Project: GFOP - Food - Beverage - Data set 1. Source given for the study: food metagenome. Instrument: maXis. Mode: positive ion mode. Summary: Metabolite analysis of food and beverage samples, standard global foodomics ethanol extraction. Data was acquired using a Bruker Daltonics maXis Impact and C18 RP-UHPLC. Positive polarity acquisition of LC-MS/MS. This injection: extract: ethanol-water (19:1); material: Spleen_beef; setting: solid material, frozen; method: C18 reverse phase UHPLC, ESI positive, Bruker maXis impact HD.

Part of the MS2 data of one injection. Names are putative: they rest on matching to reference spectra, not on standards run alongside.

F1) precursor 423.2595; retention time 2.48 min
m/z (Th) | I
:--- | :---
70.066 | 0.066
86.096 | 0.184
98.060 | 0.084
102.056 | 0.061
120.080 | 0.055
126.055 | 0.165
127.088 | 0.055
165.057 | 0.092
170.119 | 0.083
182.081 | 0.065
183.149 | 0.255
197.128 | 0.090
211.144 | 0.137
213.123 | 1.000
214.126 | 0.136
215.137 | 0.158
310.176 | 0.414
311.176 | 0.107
Likely formula C21H34N4O5 ([M+H]+, ion C21H35N4O5+). Estimated probability 0.95.
Possible structures for C21H34N4O5 [M+H]+ (probability): CC(C)CC(N)C(=O)N1CCCC1C(=O)N1CCCC1C(=O)N1CCCC1C(=O)O (in silico), p=12%; CCC(C)C(N)C(=O)N1CCCC1C(=O)N1CCCC1C(=O)N1CCCC1C(=O)O (in silico), p=9%; something else, p=79%
Peak formulas, by exact mass: m/z 311.176 C19H23N2O2+ loss of C2H12N2O3; m/z 310.176 C15H24N3O4+ loss of C6H11NO; m/z 215.137 C10H19N2O3+; m/z 213.123 C10H17N2O3+; m/z 211.144 C11H19N2O2+; m/z 197.128 C10H17N2O2+; m/z 183.149 C10H19N2O+; m/z 182.081 C9H12NO3+; m/z 126.055 C6H8NO2+; m/z 120.080 C8H10N+; m/z 102.056 C4H8NO2+; m/z 98.060 C5H8NO+; m/z 86.096 C5H12N+; m/z 70.066 C4H8N+

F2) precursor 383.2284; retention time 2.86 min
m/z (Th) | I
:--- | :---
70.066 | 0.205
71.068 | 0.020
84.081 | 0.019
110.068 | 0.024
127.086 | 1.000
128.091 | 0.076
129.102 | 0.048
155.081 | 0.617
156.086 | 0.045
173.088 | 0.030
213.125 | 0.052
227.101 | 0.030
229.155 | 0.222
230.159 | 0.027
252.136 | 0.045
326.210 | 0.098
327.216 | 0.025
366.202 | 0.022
Likely formula C18H30N4O5 ([M+H]+, ion C18H31N4O5+). Estimated probability 0.96.
Possible structures for C18H30N4O5 [M+H]+ (probability): CC(C)CC(NC(=O)C1CCCN1C(=O)C1CCCN1C(=O)CN)C(=O)O (in silico), p=10%; CCC(C)C(NC(=O)C1CCCN1C(=O)C1CCCN1C(=O)CN)C(=O)O (in silico), p=6%; something else, p=84%
Peak formulas, by exact mass: m/z 326.210 C16H28N3O4+ loss of C2H3NO; m/z 229.155 C11H21N2O3+ loss of C7H10N2O2; m/z 213.125 C15H17O+ loss of C3H14N4O4; m/z 155.081 C7H11N2O2+; m/z 129.102 C6H13N2O+; m/z 127.086 C6H11N2O+; m/z 70.066 C4H8N+

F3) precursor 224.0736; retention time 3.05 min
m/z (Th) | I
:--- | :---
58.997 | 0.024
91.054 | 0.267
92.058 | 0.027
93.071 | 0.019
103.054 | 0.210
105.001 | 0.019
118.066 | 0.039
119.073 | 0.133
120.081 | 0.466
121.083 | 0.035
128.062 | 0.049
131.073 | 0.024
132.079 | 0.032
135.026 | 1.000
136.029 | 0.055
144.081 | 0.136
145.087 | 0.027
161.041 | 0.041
Likely formula C11H13NO2S ([M+H]+, ion C11H14NO2S+). Estimated probability 1.00.
Possible structures for C11H13NO2S [M+H]+ (probability): 2-benzyl-1,3-thiazolidine-4-carboxylic acid, O=C(O)C1CSC(Cc2ccccc2)N1, p=48%; O=C(O)C(CS)N=CCc1ccccc1 (in silico), p=4%; something else, p=48%
Peak formulas, by exact mass: m/z 161.041 C10H9S+ loss of CH5NO2; m/z 144.081 C10H10N+ loss of CH4O2S; m/z 135.026 C8H7S+ loss of C3H7NO2; m/z 120.081 C8H10N+ loss of C3H4O2S; m/z 103.054 C8H7+ loss of C3H7NO2S; m/z 91.054 C7H7+ loss of C4H7NO2S

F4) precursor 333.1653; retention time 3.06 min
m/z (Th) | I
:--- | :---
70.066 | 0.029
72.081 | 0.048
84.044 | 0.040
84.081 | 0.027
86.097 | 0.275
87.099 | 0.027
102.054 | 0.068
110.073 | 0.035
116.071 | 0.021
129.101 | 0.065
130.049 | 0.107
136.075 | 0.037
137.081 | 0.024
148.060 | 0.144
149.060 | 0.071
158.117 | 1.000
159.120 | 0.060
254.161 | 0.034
Likely formula C14H24N2O7 ([M+H]+, ion C14H25N2O7+). Estimated probability 0.96.
Possible structures for C14H24N2O7 [M+H]+ (probability): CCC(C)C(NC(=O)C(C)O)C(=O)NC(CCC(=O)O)C(=O)O (in silico), p=20%; something else, p=80%
Peak formulas, by exact mass: m/z 158.117 C8H16NO2+ loss of C6H9NO5; m/z 148.060 C5H10NO4+ loss of C9H15NO3; m/z 130.049 C5H8NO3+; m/z 129.101 C6H13N2O+; m/z 102.054 C4H8NO2+; m/z 86.097 C5H12N+; m/z 84.044 C4H6NO+; m/z 72.081 C4H10N+

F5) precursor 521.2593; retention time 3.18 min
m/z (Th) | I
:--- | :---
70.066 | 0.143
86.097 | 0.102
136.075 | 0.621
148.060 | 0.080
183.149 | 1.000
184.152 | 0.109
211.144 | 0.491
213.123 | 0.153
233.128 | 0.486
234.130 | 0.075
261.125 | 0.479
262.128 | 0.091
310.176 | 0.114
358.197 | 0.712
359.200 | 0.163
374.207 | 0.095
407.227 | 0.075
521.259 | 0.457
Likely formula C25H36N4O8 ([M+H]+, ion C25H37N4O8+). Estimated probability 1.00.
Possible structures for C25H36N4O8 [M+H]+ (probability): CC(C)CC(NC(=O)C1CCCN1C(=O)C(N)Cc1ccc(O)cc1)C(=O)NC(CCC(=O)O)C(=O)O (in silico), p=11%; CCC(C)C(NC(=O)C1CCCN1C(=O)C(N)Cc1ccc(O)cc1)C(=O)NC(CCC(=O)O)C(=O)O (in silico), p=8%; something else, p=81%
Peak formulas, by exact mass: m/z 521.259 C25H37N4O8+ (precursor); m/z 407.227 C20H31N4O5+ loss of C5H6O3; m/z 374.207 C20H28N3O4+ loss of C5H9NO4; m/z 358.197 C16H28N3O6+ loss of C9H9NO2; m/z 310.176 C15H24N3O4+; m/z 233.128 C13H17N2O2+; m/z 213.123 C10H17N2O3+; m/z 211.144 C11H19N2O2+; m/z 183.149 C10H19N2O+; m/z 148.060 C5H10NO4+; m/z 136.075 C8H10NO+; m/z 86.097 C5H12N+; m/z 70.066 C4H8N+

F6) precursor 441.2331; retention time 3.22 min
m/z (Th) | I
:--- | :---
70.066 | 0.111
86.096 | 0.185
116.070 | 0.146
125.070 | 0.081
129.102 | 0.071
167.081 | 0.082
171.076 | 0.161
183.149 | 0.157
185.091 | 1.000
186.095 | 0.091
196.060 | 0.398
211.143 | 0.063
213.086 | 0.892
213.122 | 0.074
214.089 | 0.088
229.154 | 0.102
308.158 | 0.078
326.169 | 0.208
Likely formula C20H32N4O7 ([M+H]+, ion C20H33N4O7+). Likely class: Polypeptides. Estimated probability 0.98.
Possible structures for C20H32N4O7 [M+H]+ (probability): CC(C)CC(NC(=O)C1CCCN1C(=O)C(N)CC(=O)O)C(=O)N1CCCC1C(=O)O (in silico), p=8%; CCC(C)C(NC(=O)C1CCCN1C(=O)C(N)CC(=O)O)C(=O)N1CCCC1C(=O)O (in silico), p=7%; something else, p=85%
Peak formulas, by exact mass: m/z 326.169 C15H24N3O5+ loss of C5H9NO2; m/z 308.158 C15H22N3O4+ loss of C5H11NO3; m/z 229.154 C11H21N2O3+; m/z 213.122 C10H17N2O3+; m/z 213.086 C9H13N2O4+; m/z 211.143 C11H19N2O2+; m/z 196.060 C9H10NO4+; m/z 185.091 C8H13N2O3+; m/z 183.149 C10H19N2O+; m/z 171.076 C7H11N2O3+; m/z 167.081 C8H11N2O2+; m/z 129.102 C6H13N2O+; m/z 125.070 C6H9N2O+; m/z 116.070 C5H10NO2+; m/z 86.096 C5H12N+; m/z 70.066 C4H8N+

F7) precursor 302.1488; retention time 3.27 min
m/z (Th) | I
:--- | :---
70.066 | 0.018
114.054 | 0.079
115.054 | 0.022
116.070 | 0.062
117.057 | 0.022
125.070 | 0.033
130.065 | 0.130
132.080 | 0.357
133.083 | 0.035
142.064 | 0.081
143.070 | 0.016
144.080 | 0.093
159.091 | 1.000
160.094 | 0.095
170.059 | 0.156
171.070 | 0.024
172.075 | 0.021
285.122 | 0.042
C16H19N3O3, [M+H]+: trp-pro or an isomer (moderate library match). C1(C(=O)O)CCCN1C(=O)C(N)Cc1c[nH]c2ccccc12.
Peak formulas, by exact mass: m/z 285.122 C16H17N2O3+ loss of NH3; m/z 170.059 C11H8NO+ loss of C5H12N2O2; m/z 159.091 C10H11N2+ loss of C6H9NO3; m/z 144.080 C10H10N+ loss of C6H10N2O3; m/z 132.080 C9H10N+ loss of C7H10N2O3

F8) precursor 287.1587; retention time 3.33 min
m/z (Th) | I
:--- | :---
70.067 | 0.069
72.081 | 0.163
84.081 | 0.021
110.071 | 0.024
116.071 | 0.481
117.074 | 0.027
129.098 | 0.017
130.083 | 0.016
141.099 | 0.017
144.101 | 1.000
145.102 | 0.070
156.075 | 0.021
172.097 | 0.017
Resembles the [M+H]+ spectrum of Leucylproline (CC(C)CC(N)C(=O)N1CCCC1C(=O)O, m/z 229.1547); the precursor differs by +C2H2O2. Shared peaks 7, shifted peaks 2. That gives C13H22N2O5 ([M+H]+).
Peak formulas, by exact mass: m/z 144.101 C7H14NO2+ loss of C6H9NO3; m/z 116.071 C5H10NO2+ loss of C8H13NO3; m/z 84.081 C5H10N+; m/z 72.081 C4H10N+; m/z 70.067 C4H8N+

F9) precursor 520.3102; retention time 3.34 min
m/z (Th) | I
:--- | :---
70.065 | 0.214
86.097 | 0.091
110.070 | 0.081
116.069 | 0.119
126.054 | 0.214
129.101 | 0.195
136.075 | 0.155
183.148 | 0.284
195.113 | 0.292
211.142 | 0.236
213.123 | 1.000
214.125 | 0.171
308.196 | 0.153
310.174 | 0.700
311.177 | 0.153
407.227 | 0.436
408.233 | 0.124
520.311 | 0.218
Likely formula C26H41N5O6 ([M+H]+, ion C26H42N5O6+). Estimated probability 0.95.
Possible structures for C26H41N5O6 [M+H]+ (probability): CCC(C)C(N)C(=O)N1CCCC1C(=O)N1CCCC1C(=O)N1CCCC1C(=O)N1CCCC1C(=O)O (in silico), p=12%; CC(C)CC(N)C(=O)N1CCCC1C(=O)N1CCCC1C(=O)N1CCCC1C(=O)N1CCCC1C(=O)O (in silico), p=8%; something else, p=80%
Peak formulas, by exact mass: m/z 520.311 C26H42N5O6+ (precursor); m/z 407.227 C20H31N4O5+ loss of C6H11NO; m/z 308.196 C16H26N3O3+; m/z 213.123 C10H17N2O3+; m/z 195.113 C10H15N2O2+; m/z 183.148 C10H19N2O+; m/z 136.075 C8H10NO+; m/z 126.054 C6H8NO2+; m/z 110.070 C5H8N3+; m/z 86.097 C5H12N+; m/z 70.065 C4H8N+

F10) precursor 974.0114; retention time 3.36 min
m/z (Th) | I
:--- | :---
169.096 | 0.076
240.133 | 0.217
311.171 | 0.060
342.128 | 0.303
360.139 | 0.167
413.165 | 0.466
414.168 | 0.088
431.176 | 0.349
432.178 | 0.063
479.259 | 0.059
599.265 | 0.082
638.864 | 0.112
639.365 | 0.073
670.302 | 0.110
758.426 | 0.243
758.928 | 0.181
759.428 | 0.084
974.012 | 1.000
Unassigned.

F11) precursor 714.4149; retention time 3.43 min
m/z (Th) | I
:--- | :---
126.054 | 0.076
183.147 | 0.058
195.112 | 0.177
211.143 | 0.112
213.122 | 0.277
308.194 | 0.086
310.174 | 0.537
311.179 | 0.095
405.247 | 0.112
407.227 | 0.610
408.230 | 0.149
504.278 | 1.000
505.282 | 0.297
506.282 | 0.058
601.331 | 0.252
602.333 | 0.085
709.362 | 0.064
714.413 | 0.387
No annotation.

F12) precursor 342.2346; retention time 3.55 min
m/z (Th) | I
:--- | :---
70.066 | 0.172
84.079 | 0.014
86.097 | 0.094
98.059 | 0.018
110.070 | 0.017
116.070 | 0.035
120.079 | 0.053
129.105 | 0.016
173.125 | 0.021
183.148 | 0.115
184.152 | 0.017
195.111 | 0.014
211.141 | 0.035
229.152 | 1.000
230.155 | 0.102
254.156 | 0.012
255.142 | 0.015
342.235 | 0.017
[M+H]+ of C17H31N3O4: diprotin A, CCC(C)C(N)C(=O)N1CCCC1C(=O)NC(C(=O)O)C(C)CC, or an isomer much like it. Estimated probability 0.97.
Possible structures for C17H31N3O4 [M+H]+ (probability): diprotin A, CCC(C)C(N)C(=O)N1CCCC1C(=O)NC(C(=O)O)C(C)CC, p=15%; Leu-Pro-Ile, CCC(C)C(NC(=O)C1CCCN1C(=O)C(N)CC(C)C)C(=O)O, p=4%; Ile-Pro-Leu, CCC(C)C(N)C(=O)N1CCCC1C(=O)NC(CC(C)C)C(=O)O, p=4%; something else, p=77%
Peak formulas, by exact mass: m/z 342.235 C17H32N3O4+ (precursor); m/z 229.152 C11H21N2O3+ loss of C6H11NO; m/z 183.148 C10H19N2O+ loss of C7H13NO3; m/z 86.097 C5H12N+; m/z 70.066 C4H8N+

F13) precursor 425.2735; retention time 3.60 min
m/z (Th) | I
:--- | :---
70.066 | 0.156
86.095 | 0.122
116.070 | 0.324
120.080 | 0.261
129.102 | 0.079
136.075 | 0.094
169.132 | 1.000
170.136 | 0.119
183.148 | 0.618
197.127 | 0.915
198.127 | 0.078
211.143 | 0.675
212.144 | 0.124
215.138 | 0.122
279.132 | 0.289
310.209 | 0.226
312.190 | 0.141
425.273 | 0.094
Likely formula C21H36N4O5 ([M+H]+, ion C21H37N4O5+). Estimated probability 0.96.
Possible structures for C21H36N4O5 [M+H]+ (probability): CC(C)CC(N)C(=O)N1CCCC1C(=O)NC(C(=O)N1CCCC1C(=O)O)C(C)C (in silico), p=14%; CCC(C)C(N)C(=O)N1CCCC1C(=O)NC(C(=O)N1CCCC1C(=O)O)C(C)C (in silico), p=4%; something else, p=82%
Peak formulas, by exact mass: m/z 425.273 C21H37N4O5+ (precursor); m/z 312.190 C15H26N3O4+ loss of C6H11NO; m/z 310.209 C16H28N3O3+ loss of C5H9NO2; m/z 279.132 C14H19N2O4+ loss of C7H18N2O; m/z 215.138 C10H19N2O3+; m/z 211.143 C11H19N2O2+; m/z 198.127 C14H16N+; m/z 197.127 C10H17N2O2+; m/z 183.148 C10H19N2O+; m/z 169.132 C9H17N2O+; m/z 136.075 C8H10NO+; m/z 129.102 C6H13N2O+; m/z 120.080 C8H10N+; m/z 116.070 C5H10NO2+; m/z 86.095 C5H12N+; m/z 70.066 C4H8N+

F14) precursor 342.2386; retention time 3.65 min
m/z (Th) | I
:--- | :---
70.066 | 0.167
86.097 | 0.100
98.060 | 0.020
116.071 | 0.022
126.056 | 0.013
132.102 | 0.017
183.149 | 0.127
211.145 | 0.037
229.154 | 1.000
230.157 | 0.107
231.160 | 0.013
diprotin A, C17H31N3O4, [M+H]+, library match (level 2). SMILES CCC(C)C(N)C(=O)N1CCCC1C(=O)NC(C(=O)O)C(C)CC Isomers are not excluded.
Peak formulas, by exact mass: m/z 229.154 C11H21N2O3+ loss of C6H11NO; m/z 211.145 C11H19N2O2+ loss of C6H13NO2; m/z 183.149 C10H19N2O+ loss of C7H13NO3; m/z 132.102 C6H14NO2+; m/z 126.056 C6H8NO2+; m/z 98.060 C5H8NO+; m/z 86.097 C5H12N+; m/z 70.066 C4H8N+

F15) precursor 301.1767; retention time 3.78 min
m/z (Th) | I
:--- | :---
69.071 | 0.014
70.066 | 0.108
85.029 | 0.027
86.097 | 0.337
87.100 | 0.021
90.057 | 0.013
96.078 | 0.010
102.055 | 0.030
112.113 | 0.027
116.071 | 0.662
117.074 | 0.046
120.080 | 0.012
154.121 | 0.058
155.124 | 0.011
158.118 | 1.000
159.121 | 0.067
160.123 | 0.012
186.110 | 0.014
Likely formula C14H24N2O5 ([M+H]+, ion C14H25N2O5+). Estimated probability 0.98.
Possible structures for C14H24N2O5 [M+H]+ (probability): CCC(C)C(NC(=O)C(C)O)C(=O)N1CCCC1C(=O)O (in silico), p=14%; something else, p=86%
Peak formulas, by exact mass: m/z 158.118 C8H16NO2+ loss of C6H9NO3; m/z 154.121 C9H16NO+ loss of C5H9NO4; m/z 116.071 C5H10NO2+ loss of C9H15NO3; m/z 86.097 C5H12N+; m/z 70.066 C4H8N+

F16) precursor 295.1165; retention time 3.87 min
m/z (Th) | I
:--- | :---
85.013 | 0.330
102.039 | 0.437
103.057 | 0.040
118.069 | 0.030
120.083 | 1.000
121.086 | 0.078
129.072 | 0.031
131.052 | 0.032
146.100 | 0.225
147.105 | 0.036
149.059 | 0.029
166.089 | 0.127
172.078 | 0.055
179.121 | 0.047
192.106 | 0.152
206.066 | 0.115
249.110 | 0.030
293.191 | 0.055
Unknown.

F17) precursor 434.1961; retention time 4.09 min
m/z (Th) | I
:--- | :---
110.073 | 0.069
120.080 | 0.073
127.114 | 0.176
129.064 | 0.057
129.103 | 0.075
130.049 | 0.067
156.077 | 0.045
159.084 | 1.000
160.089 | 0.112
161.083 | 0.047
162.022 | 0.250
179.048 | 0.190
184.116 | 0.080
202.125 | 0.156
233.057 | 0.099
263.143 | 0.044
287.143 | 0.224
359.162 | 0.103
Likely formula C18H31N3O7S ([M+H]+, ion C18H32N3O7S+). Likely class: Carboxylic acids and derivatives. Estimated probability 0.94.
Possible structures for C18H31N3O7S [M+H]+ (probability): CCCCCC(=O)CCSCC(NC(=O)CCC(N)C(=O)O)C(=O)NCC(=O)O (in silico), p=21%; something else, p=79%
Peak formulas, by exact mass: m/z 359.162 C16H27N2O5S+ loss of C2H5NO2; m/z 287.143 C13H23N2O3S+ loss of C5H9NO4; m/z 263.143 C11H23N2O3S+ loss of C7H9NO4; m/z 202.125 C10H20NOS+; m/z 184.116 C10H18NS+; m/z 162.022 C5H8NO3S+; m/z 159.084 C8H15OS+; m/z 156.077 C6H10N3O2+; m/z 130.049 C5H8NO3+; m/z 129.103 C6H13N2O+; m/z 120.080 C8H10N+

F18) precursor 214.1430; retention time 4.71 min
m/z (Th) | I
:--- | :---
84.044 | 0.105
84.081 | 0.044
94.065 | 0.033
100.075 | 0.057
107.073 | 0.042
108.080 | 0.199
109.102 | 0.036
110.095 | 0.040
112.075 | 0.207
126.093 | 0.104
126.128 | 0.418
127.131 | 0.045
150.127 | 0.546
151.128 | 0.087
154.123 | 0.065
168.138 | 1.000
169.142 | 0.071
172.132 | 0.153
Likely formula C11H19NO3 ([M+H]+, ion C11H20NO3+). Likely class: Carboxylic acids and derivatives. Estimated probability 0.95.
Possible structures for C11H19NO3 [M+H]+ (probability): 4-methyl-2-[[(Z)-4-oxopent-2-en-2-yl]amino]pentanoic acid, CC(=O)C=C(C)NC(CC(C)C)C(=O)O, p=15%; CCC(C)C(NC(C)=CC(C)=O)C(=O)O (in silico), p=9%; something else, p=76%
Peak formulas, by exact mass: m/z 172.132 C9H18NO2+ loss of C2H2O; m/z 168.138 C10H18NO+ loss of CH2O2; m/z 154.123 C9H16NO+ loss of C2H4O2; m/z 150.127 C10H16N+ loss of CH2O2 + H2O; m/z 126.128 C8H16N+ loss of C3H4O3; m/z 126.093 C7H12NO+ loss of C4H8O2; m/z 112.075 C6H10NO+ loss of C5H10O2; m/z 110.095 C7H12N+ loss of C4H8O3; m/z 108.080 C7H10N+ loss of C4H10O3; m/z 100.075 C5H10NO+ loss of C6H10O2; m/z 84.081 C5H10N+ loss of C6H10O3; m/z 84.044 C4H6NO+ loss of C7H14O2

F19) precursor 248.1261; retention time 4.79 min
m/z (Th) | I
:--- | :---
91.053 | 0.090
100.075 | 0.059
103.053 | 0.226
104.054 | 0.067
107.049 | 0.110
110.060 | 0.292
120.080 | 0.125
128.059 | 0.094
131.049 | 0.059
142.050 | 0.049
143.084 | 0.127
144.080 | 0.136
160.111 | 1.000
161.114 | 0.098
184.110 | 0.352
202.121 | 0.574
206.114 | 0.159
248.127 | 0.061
Likely formula C14H17NO3 ([M+H]+, ion C14H18NO3+). Estimated probability 0.96.
Possible structures for C14H17NO3 [M+H]+ (probability): 2-(4-oxopent-2-en-2-ylamino)-3-phenylpropanoic acid, CC(=O)C=C(C)NC(Cc1ccccc1)C(=O)O, p=44%; something else, p=56%
Peak formulas, by exact mass: m/z 248.127 C14H18NO3+ (precursor); m/z 202.121 C13H16NO+ loss of CH2O2; m/z 184.110 C13H14N+ loss of CH2O2 + H2O; m/z 160.111 C11H14N+ loss of C3H4O3; m/z 144.080 C10H10N+ loss of C4H8O3; m/z 143.084 C11H11+ loss of C3H7NO3; m/z 142.050 C6H8NO3+ loss of C8H10; m/z 131.049 C9H7O+ loss of C5H11NO2; m/z 120.080 C8H10N+ loss of C6H8O3; m/z 110.060 C6H8NO+ loss of C8H10O2; m/z 107.049 C7H7O+ loss of C7H11NO2; m/z 103.053 C8H7+ loss of C6H11NO3; m/z 100.075 C5H10NO+ loss of C9H8O2; m/z 91.053 C7H7+ loss of C7H11NO3

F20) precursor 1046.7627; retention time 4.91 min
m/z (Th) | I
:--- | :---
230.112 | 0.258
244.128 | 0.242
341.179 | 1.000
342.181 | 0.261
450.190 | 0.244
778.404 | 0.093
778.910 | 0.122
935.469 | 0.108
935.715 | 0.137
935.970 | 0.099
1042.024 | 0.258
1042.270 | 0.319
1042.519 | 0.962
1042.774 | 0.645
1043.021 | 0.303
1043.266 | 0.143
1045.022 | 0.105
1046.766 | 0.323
Not annotated.

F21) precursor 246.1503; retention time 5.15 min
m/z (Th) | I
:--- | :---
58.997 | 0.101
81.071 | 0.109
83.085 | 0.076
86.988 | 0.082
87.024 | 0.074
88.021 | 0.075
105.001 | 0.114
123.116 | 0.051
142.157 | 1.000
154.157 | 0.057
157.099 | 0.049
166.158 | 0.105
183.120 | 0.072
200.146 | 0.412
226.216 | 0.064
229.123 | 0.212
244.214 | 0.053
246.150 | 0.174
Ion formula C12H24NO2S+; adduct and structure open. Estimated probability 1.00.
Peak formulas, by exact mass: m/z 246.150 C12H24NO2S+ (precursor); m/z 229.123 C12H21O2S+ loss of NH3; m/z 200.146 C11H22NS+ loss of CH2O2; m/z 183.120 C11H19S+ loss of CH5NO2; m/z 166.158 C11H20N+ loss of CH4O2S; m/z 142.157 C9H20N+ loss of C3H4O2S; m/z 123.116 C9H15+ loss of C3H9NO2S; m/z 105.001 C3H5O2S+ loss of C9H19N; m/z 88.021 C3H6NS+ loss of C9H18O2; m/z 83.085 C6H11+ loss of C6H13NO2S; m/z 81.071 C6H9+ loss of C6H15NO2S

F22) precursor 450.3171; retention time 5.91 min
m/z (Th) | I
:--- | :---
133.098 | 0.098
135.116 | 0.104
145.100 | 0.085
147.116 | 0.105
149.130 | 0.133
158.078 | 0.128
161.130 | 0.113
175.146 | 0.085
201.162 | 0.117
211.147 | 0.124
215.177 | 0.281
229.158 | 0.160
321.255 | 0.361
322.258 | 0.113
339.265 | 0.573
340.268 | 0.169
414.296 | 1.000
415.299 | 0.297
[M+H]+, C26H43NO5, CC(CCC(=O)NCC(=O)O)C1CCC2C3CCC4CC(O)CCC4(C)C3CC(O)C12C, glycodeoxycholic acid [level 2].
Peak formulas, by exact mass: m/z 414.296 C26H40NO3+ loss of 2 H2O; m/z 339.265 C24H35O+ loss of C2H9NO4; m/z 321.255 C24H33+ loss of C2H11NO5; m/z 229.158 C16H21O+; m/z 211.147 C16H19+; m/z 201.162 C15H21+; m/z 175.146 C13H19+; m/z 147.116 C11H15+; m/z 145.100 C11H13+; m/z 135.116 C10H15+

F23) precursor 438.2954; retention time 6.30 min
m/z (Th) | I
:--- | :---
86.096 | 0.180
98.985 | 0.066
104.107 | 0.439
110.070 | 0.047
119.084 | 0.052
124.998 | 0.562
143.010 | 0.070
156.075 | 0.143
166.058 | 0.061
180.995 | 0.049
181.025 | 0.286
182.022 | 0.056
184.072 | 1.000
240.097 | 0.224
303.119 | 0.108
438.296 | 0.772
Likely formula C21H44NO6P ([M+H]+, ion C21H45NO6P+). Likely class: Glycerophospholipids. Estimated probability 0.91.
Peak formulas, by exact mass: m/z 438.296 C21H45NO6P+ (precursor); m/z 240.097 C8H19NO5P+ loss of C13H26O; m/z 184.072 C5H15NO4P+; m/z 181.025 C5H10O5P+; m/z 143.010 C2H8O5P+; m/z 124.998 C2H6O4P+; m/z 119.084 C9H11+; m/z 104.107 C5H14NO+; m/z 98.985 H4O4P+; m/z 86.096 C5H12N+

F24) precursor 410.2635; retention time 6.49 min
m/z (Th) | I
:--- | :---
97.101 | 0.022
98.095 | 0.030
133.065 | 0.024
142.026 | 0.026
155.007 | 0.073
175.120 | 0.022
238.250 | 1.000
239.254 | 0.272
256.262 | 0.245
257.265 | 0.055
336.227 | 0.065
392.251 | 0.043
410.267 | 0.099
Lipid LPE O-14:1 (C19H40NO6P, [M+H]+); chains and positions are not fixed. Estimated probability 0.92.
Peak formulas, by exact mass: m/z 410.267 C19H41NO6P+ (precursor); m/z 336.227 C16H35NO4P+ loss of C3H6O2; m/z 256.262 C16H34NO+ loss of C3H7O5P; m/z 238.250 C16H32N+ loss of C3H9O6P

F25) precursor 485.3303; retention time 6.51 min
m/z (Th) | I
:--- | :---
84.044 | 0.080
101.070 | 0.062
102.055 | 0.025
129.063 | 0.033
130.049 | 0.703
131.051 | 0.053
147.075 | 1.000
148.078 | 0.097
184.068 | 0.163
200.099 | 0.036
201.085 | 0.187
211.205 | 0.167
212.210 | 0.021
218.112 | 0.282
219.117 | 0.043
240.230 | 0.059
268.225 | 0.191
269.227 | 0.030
Likely formula C24H44N4O6 ([M+H]+, ion C24H45N4O6+). Estimated probability 0.92.
Possible structures for C24H44N4O6 [M+H]+ (probability): CCCCCCCCCCCCCC(=O)NCC(=O)NC(C)C(=O)NC(CCC(N)=O)C(=O)O, p=49%; something else, p=51%
Peak formulas, by exact mass: m/z 218.112 C8H16N3O4+; m/z 211.205 C14H27O+; m/z 201.085 C8H13N2O4+; m/z 147.075 C5H11N2O3+; m/z 130.049 C5H8NO3+; m/z 101.070 C4H9N2O+; m/z 84.044 C4H6NO+

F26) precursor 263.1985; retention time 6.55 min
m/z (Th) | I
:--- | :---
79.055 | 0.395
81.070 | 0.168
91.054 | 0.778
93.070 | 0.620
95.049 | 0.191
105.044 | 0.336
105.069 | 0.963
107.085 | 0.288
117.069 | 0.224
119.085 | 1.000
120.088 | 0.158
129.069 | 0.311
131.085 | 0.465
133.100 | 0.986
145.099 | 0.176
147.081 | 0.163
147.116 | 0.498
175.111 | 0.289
Ion formula C17H27O2+; adduct and structure open. Estimated probability 0.96.
Peak formulas, by exact mass: m/z 175.111 C12H15O+ loss of C5H12O; m/z 147.116 C11H15+ loss of C6H12O2; m/z 147.081 C10H11O+ loss of C7H16O; m/z 145.099 C11H13+ loss of C6H14O2; m/z 133.100 C10H13+ loss of C7H14O2; m/z 131.085 C10H11+ loss of C7H16O2; m/z 129.069 C10H9+ loss of C7H18O2; m/z 119.085 C9H11+ loss of C8H16O2; m/z 117.069 C9H9+ loss of C8H18O2; m/z 107.085 C8H11+ loss of C9H16O2; m/z 105.069 C8H9+ loss of C9H18O2; m/z 95.049 C6H7O+ loss of C11H20O; m/z 93.070 C7H9+ loss of C10H18O2; m/z 91.054 C7H7+ loss of C10H20O2; m/z 81.070 C6H9+ loss of C11H18O2; m/z 79.055 C6H7+ loss of C11H20O2

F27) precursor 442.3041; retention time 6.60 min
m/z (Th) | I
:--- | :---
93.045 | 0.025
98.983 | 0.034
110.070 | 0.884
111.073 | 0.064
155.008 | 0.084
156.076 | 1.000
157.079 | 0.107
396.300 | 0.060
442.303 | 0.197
Likely formula C26H39N3O3 ([M+H]+, ion C26H40N3O3+). Estimated probability 0.95.
Peak formulas, by exact mass: m/z 442.303 C26H40N3O3+ (precursor); m/z 396.300 C25H38N3O+ loss of CH2O2; m/z 156.076 C6H10N3O2+; m/z 110.070 C5H8N3+

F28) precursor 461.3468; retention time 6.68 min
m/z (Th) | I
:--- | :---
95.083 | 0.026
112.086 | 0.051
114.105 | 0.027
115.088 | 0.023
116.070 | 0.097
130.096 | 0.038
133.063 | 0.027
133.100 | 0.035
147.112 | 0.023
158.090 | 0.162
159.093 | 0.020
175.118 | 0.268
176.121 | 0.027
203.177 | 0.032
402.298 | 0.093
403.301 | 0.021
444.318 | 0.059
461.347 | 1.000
C26H44N4O3, seen as [M+H]+: FA 20:4 amide of arginine.
Peak formulas, by exact mass: m/z 461.347 C26H45N4O3+ (precursor); m/z 402.298 C25H40NO3+ loss of CH5N3; m/z 203.177 C10H23N2O2+; m/z 175.118 C6H15N4O2+; m/z 147.112 C6H15N2O2+; m/z 133.100 C10H13+; m/z 116.070 C5H10NO2+; m/z 115.088 C5H11N2O+; m/z 112.086 C5H10N3+

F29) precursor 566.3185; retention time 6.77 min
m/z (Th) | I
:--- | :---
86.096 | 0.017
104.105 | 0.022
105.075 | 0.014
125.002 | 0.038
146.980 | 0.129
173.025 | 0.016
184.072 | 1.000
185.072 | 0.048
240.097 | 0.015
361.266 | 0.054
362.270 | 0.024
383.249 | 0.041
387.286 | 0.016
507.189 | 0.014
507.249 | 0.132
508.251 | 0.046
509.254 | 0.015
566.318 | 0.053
Ion formula C28H50NNaO7P+; adduct and structure open. Estimated probability 1.00.
Peak formulas, by exact mass: m/z 566.318 C28H50NNaO7P+ (precursor); m/z 507.249 C25H41NaO7P+ loss of C3H9N
